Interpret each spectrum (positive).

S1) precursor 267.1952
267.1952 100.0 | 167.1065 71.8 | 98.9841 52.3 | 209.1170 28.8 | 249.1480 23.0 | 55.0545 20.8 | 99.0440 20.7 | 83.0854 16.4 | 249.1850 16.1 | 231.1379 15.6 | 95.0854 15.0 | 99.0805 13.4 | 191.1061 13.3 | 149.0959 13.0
Composition C16H27O3+; not identified further. Estimated probability 0.99. Observed at 6.6 min.
Peak assignments: 267.1952 C16H27O3+ (precursor); 249.1850 C16H25O2+ (loss of H2O); 209.1170 C12H17O3+ (loss of C4H10); 167.1065 C10H15O2+; 149.0959 C10H13O+; 99.0805 C6H11O+; 99.0440 C5H7O2+; 95.0854 C7H11+; 83.0854 C6H11+; 55.0545 C4H7+

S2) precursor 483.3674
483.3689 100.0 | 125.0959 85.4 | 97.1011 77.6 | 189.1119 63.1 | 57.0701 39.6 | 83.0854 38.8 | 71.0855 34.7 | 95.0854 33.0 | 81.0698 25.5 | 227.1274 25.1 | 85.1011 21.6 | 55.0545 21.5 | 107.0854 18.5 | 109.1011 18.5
C28H51O6+ fits the precursor and fragments; [M+H]+ of C28H50O6. Structure not assigned. Observed at 6.9 min.
Peak assignments: 483.3689 C28H51O6+ (precursor); 227.1274 C12H19O4+; 189.1119 C9H17O4+; 125.0959 C8H13O+; 109.1011 C8H13+; 107.0854 C8H11+; 97.1011 C7H13+; 95.0854 C7H11+; 85.1011 C6H13+; 83.0854 C6H11+; 81.0698 C6H9+; 71.0855 C5H11+; 57.0701 C4H9+; 55.0545 C4H7+

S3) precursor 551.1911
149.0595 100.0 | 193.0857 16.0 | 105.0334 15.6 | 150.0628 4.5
Composition C30H31O10+; not identified further. Class: Benzene and substituted derivatives. Estimated probability 0.99. Observed at 6.7 min.
Peak assignments: 193.0857 C11H13O3+; 149.0595 C9H9O2+; 105.0334 C7H5O+

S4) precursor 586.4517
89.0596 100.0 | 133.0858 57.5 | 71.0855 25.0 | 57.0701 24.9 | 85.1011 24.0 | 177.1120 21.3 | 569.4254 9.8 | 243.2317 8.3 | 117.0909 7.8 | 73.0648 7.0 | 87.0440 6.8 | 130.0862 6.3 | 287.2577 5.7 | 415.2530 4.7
Composition C29H64NO10+; not identified further. Class: Organooxygen compounds. Estimated probability 1.00. Observed at 6.9 min.
Peak assignments: 569.4254 C29H61O10+ (loss of NH3); 415.2530 C18H39O10+; 287.2577 C17H35O3+; 243.2317 C15H31O2+; 177.1120 C8H17O4+; 133.0858 C6H13O3+; 117.0909 C6H13O2+; 89.0596 C4H9O2+; 87.0440 C4H7O2+; 85.1011 C6H13+; 73.0648 C4H9O+; 71.0855 C5H11+; 57.0701 C4H9+

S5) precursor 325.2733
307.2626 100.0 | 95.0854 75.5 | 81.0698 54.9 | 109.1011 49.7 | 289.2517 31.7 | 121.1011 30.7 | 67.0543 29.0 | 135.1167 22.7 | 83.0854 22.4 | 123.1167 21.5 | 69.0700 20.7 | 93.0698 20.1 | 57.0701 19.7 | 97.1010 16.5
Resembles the [M+H-H2O]+ spectrum of 8-hydroxy-8-(3-octyloxiran-2-yl)octanoic acid (CCCCCCCCC1OC1C(O)CCCCCCC(=O)O, m/z 297.2424); the precursor differs by +C2H4. (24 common, 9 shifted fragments) That gives C20H37O3+. Suggests C2H4 more (chain two carbons longer, or two methyls). Treat the relationship as a lead only. Observed at 6.4 min.
Peak assignments: 307.2626 C20H35O2+ (loss of H2O); 289.2517 C20H33O+ (loss of 2 H2O); 135.1167 C10H15+; 123.1167 C9H15+; 121.1011 C9H13+; 109.1011 C8H13+; 97.1010 C7H13+; 95.0854 C7H11+; 93.0698 C7H9+; 83.0854 C6H11+; 81.0698 C6H9+; 69.0700 C5H9+; 67.0543 C5H7+; 57.0701 C4H9+

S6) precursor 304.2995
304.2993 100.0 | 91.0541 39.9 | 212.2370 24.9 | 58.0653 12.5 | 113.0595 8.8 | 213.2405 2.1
[M]+ of C21H38N: Benzododecinium, CCCCCCCCCCCC[N+](C)(C)Cc1ccccc1, or an isomer much like it. Class: Benzene and substituted derivatives. Estimated probability 0.97. Observed at 6.3 min.
Chance of each structure for C21H38N [M]+: Benzododecinium, CCCCCCCCCCCC[N+](C)(C)Cc1ccccc1: 49%; something else: 51%
Peak assignments: 304.2993 C21H38N+ (precursor); 212.2370 C14H30N+ (loss of C7H8); 91.0541 C7H7+; 58.0653 C3H8N+

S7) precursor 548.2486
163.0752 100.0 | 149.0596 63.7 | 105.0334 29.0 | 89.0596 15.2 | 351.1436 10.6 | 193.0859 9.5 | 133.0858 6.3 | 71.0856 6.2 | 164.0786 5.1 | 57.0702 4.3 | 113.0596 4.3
Ion C28H38NO10+, likely [M+NH4]+ of C28H34O10; structure open. Class: Benzene and substituted derivatives. Estimated probability 0.94. Observed at 6.8 min.
Peak assignments: 351.1436 C18H23O7+; 193.0859 C11H13O3+; 163.0752 C10H11O2+; 149.0596 C9H9O2+; 133.0858 C6H13O3+; 113.0596 C6H9O2+; 105.0334 C7H5O+; 89.0596 C4H9O2+; 71.0856 C5H11+; 57.0702 C4H9+

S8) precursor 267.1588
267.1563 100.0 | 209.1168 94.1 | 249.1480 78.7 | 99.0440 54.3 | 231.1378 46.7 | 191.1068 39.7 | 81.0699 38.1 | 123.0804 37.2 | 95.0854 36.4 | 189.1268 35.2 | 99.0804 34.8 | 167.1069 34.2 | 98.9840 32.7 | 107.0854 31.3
Unknown. Observed at 6.3 min.

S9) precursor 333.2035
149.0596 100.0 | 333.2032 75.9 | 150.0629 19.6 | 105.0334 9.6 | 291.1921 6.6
Composition C18H30NaO4+; not identified further. Another ion of the same compound would help confirm this. Estimated probability 0.92. Observed at 6.4 min.
Peak assignments: 333.2032 C18H30NaO4+ (precursor); 291.1921 C16H28NaO3+ (loss of C2H2O); 149.0596 C9H9O2+; 105.0334 C7H5O+

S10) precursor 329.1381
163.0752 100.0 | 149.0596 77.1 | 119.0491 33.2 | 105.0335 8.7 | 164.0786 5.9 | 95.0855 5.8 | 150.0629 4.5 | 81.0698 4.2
Composition C19H21O5+; not identified further. Class: Benzene and substituted derivatives. Estimated probability 1.00. Observed at 6.3 min.
Peak assignments: 163.0752 C10H11O2+; 149.0596 C9H9O2+; 119.0491 C8H7O+; 105.0335 C7H5O+; 95.0855 C7H11+; 81.0698 C6H9+

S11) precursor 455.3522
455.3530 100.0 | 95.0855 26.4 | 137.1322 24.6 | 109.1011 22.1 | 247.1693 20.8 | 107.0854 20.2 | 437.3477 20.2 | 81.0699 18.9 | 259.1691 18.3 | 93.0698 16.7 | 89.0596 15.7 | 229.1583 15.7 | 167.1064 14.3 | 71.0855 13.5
Composition C30H47O3+; not identified further. Estimated probability 0.99. Observed at 6.6 min.
Peak assignments: 455.3530 C30H47O3+ (precursor); 259.1691 C17H23O2+; 247.1693 C16H23O2+; 229.1583 C16H21O+; 167.1064 C10H15O2+; 137.1322 C10H17+; 109.1011 C8H13+; 107.0854 C8H11+; 95.0855 C7H11+; 93.0698 C7H9+; 81.0699 C6H9+; 71.0855 C5H11+

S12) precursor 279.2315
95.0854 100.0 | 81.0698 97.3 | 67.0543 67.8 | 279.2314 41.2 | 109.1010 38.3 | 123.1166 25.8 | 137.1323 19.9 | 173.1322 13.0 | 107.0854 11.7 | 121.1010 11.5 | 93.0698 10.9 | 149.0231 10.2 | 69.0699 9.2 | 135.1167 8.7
Composition C18H31O2+; not identified further. Class: Fatty Acyls. Estimated probability 1.00. Observed at 6.5 min.
Peak assignments: 279.2314 C18H31O2+ (precursor); 137.1323 C10H17+; 135.1167 C10H15+; 123.1166 C9H15+; 121.1010 C9H13+; 109.1010 C8H13+; 107.0854 C8H11+; 95.0854 C7H11+; 93.0698 C7H9+; 81.0698 C6H9+; 69.0699 C5H9+; 67.0543 C5H7+

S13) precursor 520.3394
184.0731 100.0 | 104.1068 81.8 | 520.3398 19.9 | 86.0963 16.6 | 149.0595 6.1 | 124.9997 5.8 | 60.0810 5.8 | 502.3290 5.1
[M+H]+ of LPC 18:2, C26H50NO7P (rule-based lipid annotation). Observed at 6.2 min.
Peak assignments: 520.3398 C26H51NO7P+ (precursor); 502.3290 C26H49NO6P+ (loss of H2O); 184.0731 C5H15NO4P+; 149.0595 C9H9O2+; 124.9997 C2H6O4P+; 104.1068 C5H14NO+; 86.0963 C5H12N+; 60.0810 C3H10N+

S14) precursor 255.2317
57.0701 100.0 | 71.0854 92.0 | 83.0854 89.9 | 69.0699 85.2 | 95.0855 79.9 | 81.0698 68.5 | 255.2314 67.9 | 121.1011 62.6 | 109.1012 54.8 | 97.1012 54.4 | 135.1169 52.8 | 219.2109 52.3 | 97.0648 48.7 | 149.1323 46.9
Composition C16H31O2+; not identified further. Class: Fatty Acyls. Estimated probability 1.00. Observed at 6.3 min.
Peak assignments: 255.2314 C16H31O2+ (precursor); 219.2109 C16H27+ (loss of 2 H2O); 135.1169 C10H15+; 121.1011 C9H13+; 109.1012 C8H13+; 97.1012 C7H13+; 97.0648 C6H9O+; 95.0855 C7H11+; 83.0854 C6H11+; 81.0698 C6H9+; 71.0854 C5H11+; 69.0699 C5H9+; 57.0701 C4H9+

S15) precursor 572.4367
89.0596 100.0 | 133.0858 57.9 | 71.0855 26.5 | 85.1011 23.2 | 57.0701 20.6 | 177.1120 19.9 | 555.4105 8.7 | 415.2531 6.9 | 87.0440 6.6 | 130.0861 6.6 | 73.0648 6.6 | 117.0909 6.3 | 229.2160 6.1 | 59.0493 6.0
Composition C28H62NO10+; not identified further. Class: Organooxygen compounds. Estimated probability 1.00. Observed at 6.5 min.
Peak assignments: 555.4105 C28H59O10+ (loss of NH3); 415.2531 C18H39O10+; 229.2160 C14H29O2+; 177.1120 C8H17O4+; 133.0858 C6H13O3+; 117.0909 C6H13O2+; 89.0596 C4H9O2+; 87.0440 C4H7O2+; 85.1011 C6H13+; 73.0648 C4H9O+; 71.0855 C5H11+; 59.0493 C3H7O+; 57.0701 C4H9+

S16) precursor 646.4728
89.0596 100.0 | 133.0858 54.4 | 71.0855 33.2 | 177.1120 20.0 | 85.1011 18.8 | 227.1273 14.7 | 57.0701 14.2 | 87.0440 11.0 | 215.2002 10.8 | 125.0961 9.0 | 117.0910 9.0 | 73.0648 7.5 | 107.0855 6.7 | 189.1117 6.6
Composition C31H68NO12+; not identified further. Class: Organooxygen compounds. Estimated probability 1.00. Observed at 6.2 min.
Peak assignments: 227.1273 C12H19O4+; 215.2002 C13H27O2+; 189.1117 C9H17O4+; 177.1120 C8H17O4+; 133.0858 C6H13O3+; 125.0961 C8H13O+; 117.0910 C6H13O2+; 107.0855 C8H11+; 89.0596 C4H9O2+; 87.0440 C4H7O2+; 85.1011 C6H13+; 73.0648 C4H9O+; 71.0855 C5H11+; 57.0701 C4H9+

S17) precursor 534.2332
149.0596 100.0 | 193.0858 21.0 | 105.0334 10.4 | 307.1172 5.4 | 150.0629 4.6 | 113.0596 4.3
Ion C27H36NO10+, likely [M+NH4]+ of C27H32O10; structure open. Class: Benzene and substituted derivatives. Estimated probability 0.98. Observed at 6.4 min.
Chance of each structure for C27H32O10 [M+NH4]+: O=C(CCCC(=O)OCCOCCOC(=O)c1ccccc1)OCCOCCOC(=O)c1ccccc1 (in silico): 20%; something else: 80%
Peak assignments: 307.1172 C16H19O6+; 193.0858 C11H13O3+; 149.0596 C9H9O2+; 113.0596 C6H9O2+; 105.0334 C7H5O+

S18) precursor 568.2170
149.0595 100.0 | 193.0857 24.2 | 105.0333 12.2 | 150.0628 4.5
Ion C30H34NO10+, likely [M+NH4]+ of C30H30O10; structure open. Estimated probability 0.99. Observed at 6.7 min.
Chance of each structure for C30H30O10 [M+NH4]+: O=C(OCCOCCOC(=O)c1ccccc1C(=O)OCCOCCOC(=O)c1ccccc1)c1ccccc1 (in silico): 19%; something else: 81%
Peak assignments: 193.0857 C11H13O3+; 149.0595 C9H9O2+; 105.0333 C7H5O+

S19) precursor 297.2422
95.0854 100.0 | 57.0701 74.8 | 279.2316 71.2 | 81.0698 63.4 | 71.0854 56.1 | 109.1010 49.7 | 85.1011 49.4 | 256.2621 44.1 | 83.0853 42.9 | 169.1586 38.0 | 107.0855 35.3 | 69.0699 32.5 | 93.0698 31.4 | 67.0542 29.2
Composition C18H33O3+; not identified further. Estimated probability 1.00. Observed at 6.4 min.
Peak assignments: 279.2316 C18H31O2+ (loss of H2O); 169.1586 C11H21O+; 109.1010 C8H13+; 107.0855 C8H11+; 95.0854 C7H11+; 93.0698 C7H9+; 85.1011 C6H13+; 83.0853 C6H11+; 81.0698 C6H9+; 71.0854 C5H11+; 69.0699 C5H9+; 67.0542 C5H7+; 57.0701 C4H9+

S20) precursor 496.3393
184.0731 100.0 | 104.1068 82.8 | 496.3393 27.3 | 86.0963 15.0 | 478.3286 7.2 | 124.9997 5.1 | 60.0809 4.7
Lipid: LPC 16:0 (C24H50NO7P, [M+H]+). Observed at 6.5 min.
Peak assignments: 496.3393 C24H51NO7P+ (precursor); 478.3286 C24H49NO6P+ (loss of H2O); 184.0731 C5H15NO4P+; 124.9997 C2H6O4P+; 104.1068 C5H14NO+; 86.0963 C5H12N+; 60.0809 C3H10N+

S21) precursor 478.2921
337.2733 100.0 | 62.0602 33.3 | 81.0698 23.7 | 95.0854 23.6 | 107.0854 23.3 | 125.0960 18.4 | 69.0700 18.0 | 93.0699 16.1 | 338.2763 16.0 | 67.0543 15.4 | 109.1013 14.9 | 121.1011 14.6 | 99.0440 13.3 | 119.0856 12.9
lysophosphatidylethanolamine; LPE 18:2; C23H44NO7P; [M+H]+. Double-bond position and branching are not determined. Observed at 6.2 min.
Peak assignments: 337.2733 C21H37O3+; 125.0960 C8H13O+; 121.1011 C9H13+; 119.0856 C9H11+; 109.1013 C8H13+; 107.0854 C8H11+; 99.0440 C5H7O2+; 95.0854 C7H11+; 93.0699 C7H9+; 81.0698 C6H9+; 69.0700 C5H9+; 67.0543 C5H7+; 62.0602 C2H8NO+

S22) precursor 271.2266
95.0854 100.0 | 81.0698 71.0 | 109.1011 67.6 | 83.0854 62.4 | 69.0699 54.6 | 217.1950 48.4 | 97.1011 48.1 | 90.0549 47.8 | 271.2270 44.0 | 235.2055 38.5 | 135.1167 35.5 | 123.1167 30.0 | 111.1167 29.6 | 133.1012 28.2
Ion C16H31O3+, likely [M+H]+ of C16H30O3; structure open. Class: Fatty Acyls. Estimated probability 0.91. Observed at 6.4 min.
Peak assignments: 271.2270 C16H31O3+ (precursor); 235.2055 C16H27O+ (loss of 2 H2O); 217.1950 C16H25+ (loss of 3 H2O); 135.1167 C10H15+; 133.1012 C10H13+; 123.1167 C9H15+; 111.1167 C8H15+; 109.1011 C8H13+; 97.1011 C7H13+; 95.0854 C7H11+; 83.0854 C6H11+; 81.0698 C6H9+; 69.0699 C5H9+

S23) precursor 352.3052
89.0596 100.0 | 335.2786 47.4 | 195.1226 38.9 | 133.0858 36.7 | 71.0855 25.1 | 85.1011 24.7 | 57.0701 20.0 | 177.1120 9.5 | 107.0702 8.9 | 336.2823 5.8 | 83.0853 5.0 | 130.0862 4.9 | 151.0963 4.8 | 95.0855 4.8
Ion C18H42NO5+, likely [M+NH4]+ of C18H38O5; structure open. Class: Organooxygen compounds. Estimated probability 0.96. Observed at 6.5 min.
Chance of each structure for C18H38O5 [M+NH4]+: 2-[2-[2-(2-decoxyethoxy)ethoxy]ethoxy]ethanol, CCCCCCCCCCOCCOCCOCCOCCO: 37%; 2-[2-[2-[2-(8-methylnonoxy)ethoxy]ethoxy]ethoxy]ethanol, CC(C)CCCCCCCOCCOCCOCCOCCO: 5%; something else: 58%
Peak assignments: 335.2786 C18H39O5+ (loss of NH3); 195.1226 C8H19O5+; 151.0963 C6H15O4+; 107.0702 C4H11O3+; 95.0855 C7H11+; 85.1011 C6H13+; 83.0853 C6H11+; 71.0855 C5H11+; 57.0701 C4H9+

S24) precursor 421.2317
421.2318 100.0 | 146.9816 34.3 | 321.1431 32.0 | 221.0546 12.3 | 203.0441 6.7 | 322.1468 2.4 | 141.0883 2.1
Composition C18H39NaO7P+; not identified further. Class: Organic phosphoric acids and derivatives. Estimated probability 1.00. Observed at 6.7 min.
Peak assignments: 421.2318 C18H39NaO7P+ (precursor); 321.1431 C12H27NaO6P+; 221.0546 C6H15NaO5P+; 203.0441 C6H13NaO4P+; 146.9816 C2H5NaO4P+; 141.0883 C6H14NaO2+

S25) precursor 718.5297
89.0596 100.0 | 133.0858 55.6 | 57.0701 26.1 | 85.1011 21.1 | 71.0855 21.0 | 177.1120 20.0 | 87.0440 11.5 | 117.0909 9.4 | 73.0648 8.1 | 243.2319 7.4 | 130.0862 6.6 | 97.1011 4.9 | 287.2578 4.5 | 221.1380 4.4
Ion C35H76NO13+, likely [M+NH4]+ of C35H72O13; structure open. Class: Organooxygen compounds. Estimated probability 0.99. Observed at 6.9 min.
Chance of each structure for C35H72O13 [M+NH4]+: CCCCCCCCCCCOCCOCCOCCOCCOCCOCCOCCOCCOCCOCCOCCOCCO: 48%; something else: 52%
Peak assignments: 287.2578 C17H35O3+; 243.2319 C15H31O2+; 221.1380 C10H21O5+; 177.1120 C8H17O4+; 133.0858 C6H13O3+; 117.0909 C6H13O2+; 97.1011 C7H13+; 89.0596 C4H9O2+; 87.0440 C4H7O2+; 85.1011 C6H13+; 73.0648 C4H9O+; 71.0855 C5H11+; 57.0701 C4H9+

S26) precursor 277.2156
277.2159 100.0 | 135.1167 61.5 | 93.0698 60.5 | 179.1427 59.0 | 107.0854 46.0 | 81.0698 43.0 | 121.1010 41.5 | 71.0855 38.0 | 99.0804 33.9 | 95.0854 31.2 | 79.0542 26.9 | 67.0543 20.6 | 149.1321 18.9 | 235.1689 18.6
Composition C18H29O2+; not identified further. Estimated probability 1.00. Observed at 6.7 min.
Peak assignments: 277.2159 C18H29O2+ (precursor); 235.1689 C15H23O2+ (loss of C3H6); 179.1427 C12H19O+ (loss of C6H10O); 149.1321 C11H17+; 135.1167 C10H15+; 121.1010 C9H13+; 107.0854 C8H11+; 99.0804 C6H11O+; 95.0854 C7H11+; 93.0698 C7H9+; 81.0698 C6H9+; 79.0542 C6H7+; 71.0855 C5H11+; 67.0543 C5H7+

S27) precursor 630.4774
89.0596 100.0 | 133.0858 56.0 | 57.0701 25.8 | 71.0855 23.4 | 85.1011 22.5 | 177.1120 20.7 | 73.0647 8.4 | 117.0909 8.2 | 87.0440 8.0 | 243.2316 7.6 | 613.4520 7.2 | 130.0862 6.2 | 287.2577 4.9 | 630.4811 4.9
Composition C31H68NO11+; not identified further. Class: Organooxygen compounds. Estimated probability 1.00. Observed at 6.9 min.
Peak assignments: 630.4811 C31H68NO11+ (precursor); 613.4520 C31H65O11+ (loss of NH3); 287.2577 C17H35O3+; 243.2316 C15H31O2+; 177.1120 C8H17O4+; 133.0858 C6H13O3+; 117.0909 C6H13O2+; 89.0596 C4H9O2+; 87.0440 C4H7O2+; 85.1011 C6H13+; 73.0647 C4H9O+; 71.0855 C5H11+; 57.0701 C4H9+

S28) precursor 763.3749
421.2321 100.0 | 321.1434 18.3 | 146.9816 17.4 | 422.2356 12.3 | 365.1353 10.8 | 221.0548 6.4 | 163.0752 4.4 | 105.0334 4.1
Not annotated. Observed at 6.8 min.

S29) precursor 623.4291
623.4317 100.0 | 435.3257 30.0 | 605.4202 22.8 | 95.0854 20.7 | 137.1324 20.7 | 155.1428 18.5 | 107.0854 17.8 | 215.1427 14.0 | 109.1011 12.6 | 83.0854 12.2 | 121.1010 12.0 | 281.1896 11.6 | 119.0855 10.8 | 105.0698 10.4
Composition C39H59O6+; not identified further. Estimated probability 0.97. Observed at 6.6 min.
Peak assignments: 623.4317 C39H59O6+ (precursor); 605.4202 C39H57O5+ (loss of H2O); 435.3257 C30H43O2+; 281.1896 C20H25O+; 215.1427 C15H19O+; 155.1428 C10H19O+; 137.1324 C10H17+; 121.1010 C9H13+; 119.0855 C9H11+; 109.1011 C8H13+; 107.0854 C8H11+; 105.0698 C8H9+; 95.0854 C7H11+; 83.0854 C6H11+

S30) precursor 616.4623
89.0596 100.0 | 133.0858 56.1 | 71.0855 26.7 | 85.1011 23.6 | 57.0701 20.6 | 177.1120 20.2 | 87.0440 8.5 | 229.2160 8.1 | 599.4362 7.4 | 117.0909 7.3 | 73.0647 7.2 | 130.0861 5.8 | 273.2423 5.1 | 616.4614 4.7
Composition C30H66NO11+; not identified further. Class: Organooxygen compounds. Estimated probability 0.99. Observed at 6.5 min.
Peak assignments: 616.4614 C30H66NO11+ (precursor); 599.4362 C30H63O11+ (loss of NH3); 273.2423 C16H33O3+; 229.2160 C14H29O2+; 177.1120 C8H17O4+; 133.0858 C6H13O3+; 117.0909 C6H13O2+; 89.0596 C4H9O2+; 87.0440 C4H7O2+; 85.1011 C6H13+; 73.0647 C4H9O+; 71.0855 C5H11+; 57.0701 C4H9+

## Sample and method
Source given for the study: built environment
Mass spectrometer: Q Exactive
Study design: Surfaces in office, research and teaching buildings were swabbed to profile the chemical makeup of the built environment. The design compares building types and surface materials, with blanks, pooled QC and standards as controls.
Sample: material: linoleum surface swab; extract: 50% ethanol; setting: office building; surface location: floor_addIfOfficeOrLab; method: C18 positive ESI Q Exactive Plus
Data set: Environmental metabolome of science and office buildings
